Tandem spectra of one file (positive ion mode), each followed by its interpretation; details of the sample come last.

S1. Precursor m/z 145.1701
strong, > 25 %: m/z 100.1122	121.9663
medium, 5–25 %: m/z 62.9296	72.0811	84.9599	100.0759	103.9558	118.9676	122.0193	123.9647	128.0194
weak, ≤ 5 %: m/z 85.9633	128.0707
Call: C8H21N2+; most likely C8H20N2 as [M+H]+. No structure assigned. Eluted at 0.1 min.
Chance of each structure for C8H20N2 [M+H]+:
  0.32 N,N'-diethylbutane-1,4-diamine, CCNCCCCNCC
  0.68 not listed
Fragment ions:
  100.1122 C6H14N+ (loss of C2H7N)
  72.0811 C4H10N+ (loss of C4H11N)

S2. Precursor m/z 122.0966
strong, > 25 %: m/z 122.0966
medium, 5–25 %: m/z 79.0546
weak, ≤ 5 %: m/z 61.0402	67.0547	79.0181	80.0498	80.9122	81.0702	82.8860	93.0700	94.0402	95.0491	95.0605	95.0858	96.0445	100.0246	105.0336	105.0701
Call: Composition C8H12N+; not identified further. Eluted at 0.4 min.
Chance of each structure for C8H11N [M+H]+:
  0.14 5-azatetracyclo[4.2.1.01,7.04,7]nonane, C1CC23CC4NC1C42C3
  0.05 4-methyl-3,4-dihydroazocine, CC1C=CC=CN=CC1
  0.03 2-cyclohexylideneacetonitrile, N#CC=C1CCCCC1
  0.78 not listed
Fragment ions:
  122.0966 C8H12N+ (precursor)
  105.0701 C8H9+ (loss of NH3)
  95.0858 C7H11+ (loss of HCN)
  93.0700 C7H9+ (loss of CH3N)
  81.0702 C6H9+ (loss of C2H3N)
  80.0498 C5H6N+ (loss of C3H6)
  79.0546 C6H7+ (loss of C2H5N)
  67.0547 C5H7+ (loss of C3H5N)

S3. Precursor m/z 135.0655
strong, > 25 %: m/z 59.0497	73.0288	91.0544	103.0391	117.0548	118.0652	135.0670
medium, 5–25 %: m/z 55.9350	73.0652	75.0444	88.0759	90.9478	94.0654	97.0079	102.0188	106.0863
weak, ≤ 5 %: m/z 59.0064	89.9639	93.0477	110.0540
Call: C5H11O4+; most likely C5H10O4 as [M+H]+. No structure assigned. Eluted at 0.5 min.
Fragment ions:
  135.0670 C5H11O4+ (precursor)
  117.0548 C5H9O3+ (loss of H2O)
  103.0391 C4H7O3+ (loss of CH4O)
  75.0444 C3H7O2+ (loss of C2H4O2)
  73.0652 C4H9O+ (loss of CH2O3)
  73.0288 C3H5O2+ (loss of C2H6O2)
  59.0497 C3H7O+ (loss of C2H4O3)

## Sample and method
Acquired on: Q Exactive
Sample: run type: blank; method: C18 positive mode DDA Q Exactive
Data set: Maternal Infant Mouse Antibiotics
Keywords: antibiotics, milk
